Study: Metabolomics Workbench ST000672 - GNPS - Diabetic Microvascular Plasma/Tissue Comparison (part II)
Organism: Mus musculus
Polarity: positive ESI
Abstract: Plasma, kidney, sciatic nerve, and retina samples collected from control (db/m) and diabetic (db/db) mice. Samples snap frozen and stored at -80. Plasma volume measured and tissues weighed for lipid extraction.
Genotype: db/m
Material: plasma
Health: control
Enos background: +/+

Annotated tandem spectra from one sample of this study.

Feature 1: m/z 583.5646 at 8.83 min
257.2485 4%, 285.2398 4%, 313.2743 77% (C19H37O3+), 341.3032 15%, 548.5776 9%,
565.5552 100% (C37H73O3+), 566.5995 5%, 583.5620 50% (precursor)
The ion is C37H75O4+. Class: Glycerolipids.

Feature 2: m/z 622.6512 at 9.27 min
85.1019 2%, 88.1118 3% (C5H14N+), 123.1167 2%, 213.1870 3% (C13H25O2+), 255.2378 2%,
269.2504 2%, 297.2802 2%, 381.3749 2%, 395.3864 2%, 437.4398 3% (C29H57O2+),
539.2446 2%, 547.5823 5% (C38H75O+), 557.2803 2%, 569.5959 2%, 587.5907 3%,
587.6143 12% (C41H79O+), 604.6034 5%, 604.6453 3% (C41H82NO+), 604.6691 3%, 605.6252 67% (C41H81O2+),
622.6497 100% (precursor)
Ion formula probably C41H84NO2+.

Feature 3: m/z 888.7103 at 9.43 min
267.2107 1% (C20H27+), 277.2168 1% (C18H29O2+), 285.2419 1% (C17H33O3+), 337.2764 2% (C21H37O3+), 339.2904 1%,
543.4418 4% (C35H59O4+), 567.4448 2% (C37H59O4+), 569.4572 12% (C37H61O4+), 573.4869 1%, 575.5035 3% (C37H67O4+),
577.5149 5%, 589.4846 5% (C37H65O5+), 591.4457 2% (C39H59O4+), 591.5017 3% (C37H67O5+), 597.4897 1% (C39H65O4+),
599.5013 2% (C39H67O4+), 615.4984 9% (C39H67O5+), 621.4904 5% (C41H65O4+), 623.5043 2% (C41H67O4+), 647.5029 2% (C43H67O4+),
853.7104 1%, 871.7330 17%, 888.7096 100% (precursor)
[M+NH4]+ of TG 54:10, C57H90O6 (rule-based lipid annotation).

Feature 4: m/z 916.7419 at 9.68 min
201.1644 1% (C15H21+), 267.2130 1% (C20H27+), 269.2261 1% (C20H29+), 285.2212 1%, 287.2355 1%,
311.2578 3% (C19H35O3+), 337.2743 1% (C21H37O3+), 339.2905 1% (C21H39O3+), 571.4717 12% (C37H63O4+), 573.4868 1% (C37H65O4+),
595.4731 8% (C39H63O4+), 597.4877 15% (C39H65O4+), 599.5055 1% (C39H67O4+), 617.5083 1%, 619.4694 3% (C41H63O4+),
621.4822 5% (C40H63NO4+•), 623.5043 2% (C41H67O4+), 645.4885 3% (C43H65O4+), 647.5027 1% (C43H67O4+), 649.5244 1% (C43H69O4+),
881.6993 1% (C59H93O5+), 899.7121 8% (C59H95O6+), 916.7410 100% (precursor)
The ion is C59H98NO6+. Class: Glycerolipids.

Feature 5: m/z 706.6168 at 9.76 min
147.1167 4% (C11H15+), 151.1498 3%, 161.1337 3%, 189.1685 3%, 215.1769 4%,
217.1914 4%, 247.2435 4%, 257.2310 4%, 303.2328 6% (C20H31O2+), 321.2362 4%,
367.3385 17% (C27H43+), 367.3547 6%, 369.3525 100% (C27H45+), 385.3540 6%, 629.5504 3%,
689.6000 9%, 689.7097 6%, 706.6197 75% (precursor)
[M+NH4]+ of CE 20:4;O, C47H76O3.

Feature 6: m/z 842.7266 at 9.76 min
243.2083 1%, 261.2237 1% (C18H29O+), 313.2755 1%, 337.2738 1% (C21H37O3+), 521.4550 1% (C33H61O4+),
523.4641 1%, 543.4398 2% (C35H59O4+), 545.4551 13% (C35H61O4+), 547.4711 18% (C35H63O4+), 549.4837 2%,
569.4535 6%, 571.4704 7% (C37H63O4+), 573.4842 5%, 575.5052 7% (C37H67O4+), 597.4853 13% (C39H65O4+),
599.5041 4% (C39H67O4+), 601.5210 2% (C39H69O4+), 807.6852 1% (C53H91O5+), 825.6926 12%, 840.0501 1%,
842.7225 100% (precursor)
The ion is C53H96NO6+. Class: Glycerolipids.

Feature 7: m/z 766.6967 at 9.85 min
88.1131 2%, 100.1116 1%, 102.1282 4%, 103.1315 2%, 184.0704 1%,
237.2160 1%, 285.2387 1%, 285.2524 1%, 465.3923 5% (C29H53O4+), 467.4120 19% (C29H55O4+),
493.4215 22%, 493.4474 4%, 495.4233 4%, 495.4486 19%, 507.4486 4%,
509.4574 6% (C32H61O4+), 521.4583 27% (C33H61O4+), 523.4487 1%, 523.4752 20% (C33H63O4+), 523.4930 4%,
549.4852 13%, 551.4939 5%, 551.5135 2%, 577.5262 13%, 579.5367 2% (C37H71O4+),
580.5344 2% (C36H70NO4+), 581.5396 8%, 605.5573 5% (C39H73O4+), 661.5832 2%, 706.4890 3%,
706.6484 4%, 707.5999 1%, 730.7570 4%, 748.7572 5%, 748.7821 1%,
766.6964 100% (precursor)
The ion is C47H92NO6+. Class: Glycerolipids.

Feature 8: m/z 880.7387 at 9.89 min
285.2245 1% (C20H29O+), 311.2517 1%, 337.2820 1%, 339.2956 1%, 535.4734 18% (C34H63O4+),
559.4651 1%, 561.4902 5% (C36H65O4+), 575.5020 12% (C37H67O4+), 583.4668 2%, 595.4614 1%,
607.4772 3% (C40H63O4+), 609.4871 3% (C40H65O4+), 621.4629 1%, 621.4882 3% (C41H65O4+), 623.5029 3% (C41H67O4+),
625.5264 1%, 635.4965 2%, 761.5093 1%, 821.6133 1%, 862.7897 1%,
863.6783 1%, 863.7064 3%, 863.7348 1%, 880.7365 100% (precursor)
[M+NH4]+ of TG 53:7, C56H94O6 (rule-based lipid annotation).

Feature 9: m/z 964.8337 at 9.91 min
88.1130 15%, 291.2216 1%, 575.5076 2% (C37H67O4+), 591.4911 1%, 603.5354 2% (C39H71O4+),
604.5237 1%, 649.5240 1% (C43H69O4+), 651.5298 1%, 653.5358 1%, 655.4776 1%,
656.5090 1%, 929.8011 1% (C62H105O5+), 946.7441 1%, 947.7454 1%, 947.7845 1%,
961.7468 3%, 964.8309 100% (precursor)
The ion is C62H110NO6+. Class: Glycerolipids.

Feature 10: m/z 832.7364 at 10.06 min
184.0741 1%, 311.2641 1%, 313.2724 1% (C19H37O3+), 533.4583 4% (C34H61O4+), 535.4686 14%,
537.4891 5% (C34H65O4+), 545.4583 1% (C35H61O4+), 547.4745 6% (C35H63O4+), 549.4873 2% (C35H65O4+), 559.4720 10% (C36H63O4+),
561.4870 15% (C36H65O4+), 563.5040 2% (C36H67O4+), 573.4853 12% (C37H65O4+), 575.5037 18% (C37H67O4+), 577.5164 2%,
587.5031 1% (C38H67O4+), 587.5219 1% (C35H71O6+), 589.5275 1%, 589.5378 1%, 601.5097 1%,
603.5433 2%, 797.7049 1% (C52H93O5+), 815.7021 4%, 815.8233 1%, 815.8601 1%,
815.8901 1%, 830.0853 1%, 832.7358 100% (precursor)
The ion is C52H98NO6+. Class: Glycerolipids.

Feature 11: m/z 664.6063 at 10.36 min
102.1320 3%, 149.1334 4%, 161.1309 5%, 229.2012 3%, 243.2194 3%,
257.2257 8% (C19H29+), 367.3344 9% (C27H43+), 369.3518 100% (C27H45+), 370.3546 11%, 495.2352 5%,
552.3256 6%, 608.3896 7%, 608.4078 6%, 629.5250 8%, 647.4285 8%,
647.5419 6%
CE 18:3, C45H74O2, [M+NH4]+; cholesteryl ester by its class-specific fragments.

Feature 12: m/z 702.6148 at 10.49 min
147.1175 3%, 161.1325 3%, 369.3533 21% (C27H45+), 381.3517 28% (C28H45+), 383.3683 100% (C28H47+),
702.6204 46% (precursor)
The ion is C48H80NO2+. Class: Steroids and steroid derivatives.

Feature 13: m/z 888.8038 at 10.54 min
263.2377 1%, 573.4926 1%, 575.5018 9% (C37H67O4+), 577.5200 2% (C37H69O4+), 587.5033 2% (C38H67O4+),
589.5201 28% (C38H69O4+), 591.5347 29% (C38H71O4+), 601.5198 25% (C39H69O4+), 603.5361 7% (C39H71O4+), 615.5357 12% (C40H71O4+),
617.5502 1% (C40H73O4+), 870.8685 2%, 871.7702 7%, 888.8028 100% (precursor)
The ion is C56H106NO6+.

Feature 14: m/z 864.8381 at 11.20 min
549.4979 5%, 563.5406 18% (C37H71O3+), 565.5579 88% (C37H73O3+), 577.5184 17%, 591.5709 72% (C39H75O3+),
593.5883 22% (C39H77O3+), 605.5455 5%, 619.6060 6% (C41H79O3+), 847.8115 16% (C55H107O5+), 864.8304 100%
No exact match. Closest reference: TG O-50:1 ([M+NH4]+ 836.8066), shifted by +28.0313 (+C2H4). Likely C55H106O5, observed as [M+NH4]+. The link is tentative.

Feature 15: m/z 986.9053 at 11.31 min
575.5024 1% (C37H67O4+), 601.5186 20% (C39H69O4+), 603.5354 3% (C39H71O4+), 629.5520 3% (C41H73O4+), 631.5637 1% (C41H75O4+),
659.5981 3% (C43H79O4+), 661.6068 1%, 685.6144 2% (C45H81O4+), 687.6288 22% (C45H83O4+), 689.6438 22% (C45H85O4+),
713.6472 2% (C47H85O4+), 969.8887 4% (C63H117O6+), 986.9122 100% (precursor)
Ion formula probably C63H120NO6+.

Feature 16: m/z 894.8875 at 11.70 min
551.5031 3%, 565.5557 5% (C37H73O3+), 579.5347 12%, 593.5873 71% (C39H77O3+), 607.5681 7%,
621.6172 100% (C41H81O3+), 877.8593 14% (C57H113O5+), 894.8830 64% (precursor)
Ion formula probably C57H116NO5+.

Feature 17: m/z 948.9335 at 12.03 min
565.5593 3%, 577.5168 2%, 579.5347 6% (C37H71O4+), 591.5710 3% (C39H75O3+), 593.5840 4%,
605.5507 9%, 619.6037 10% (C41H79O3+), 621.6210 25% (C41H81O3+), 633.5850 6%, 647.6349 60% (C43H83O3+),
649.6506 61% (C43H85O3+), 661.6138 3%, 675.6652 69% (C45H87O3+), 931.9065 18% (C61H119O5+), 948.9346 100% (precursor)
Ion formula probably C61H122NO5+.

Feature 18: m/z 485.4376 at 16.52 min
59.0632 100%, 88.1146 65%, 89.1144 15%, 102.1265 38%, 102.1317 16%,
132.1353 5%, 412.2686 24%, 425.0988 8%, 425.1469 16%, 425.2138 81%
No annotation.

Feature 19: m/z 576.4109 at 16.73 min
88.1148 1%, 89.0618 1%, 102.1283 6%, 133.0843 3%, 165.0912 1% (C10H13O2+),
233.1886 1%, 277.2209 1%, 321.2437 1%, 413.2732 1% (C19H41O9+), 447.2626 4% (C22H39O9+),
516.1873 2%, 559.3860 18% (C30H55O9+), 576.4129 100% (precursor)
The ion is C30H58NO9+.

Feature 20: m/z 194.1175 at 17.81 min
58.0676 3%, 77.0399 5% (C6H5+), 107.0499 22% (C7H7O+), 135.0438 50% (C8H7O2+), 194.1174 100% (precursor)
The ion is C11H16NO2+.
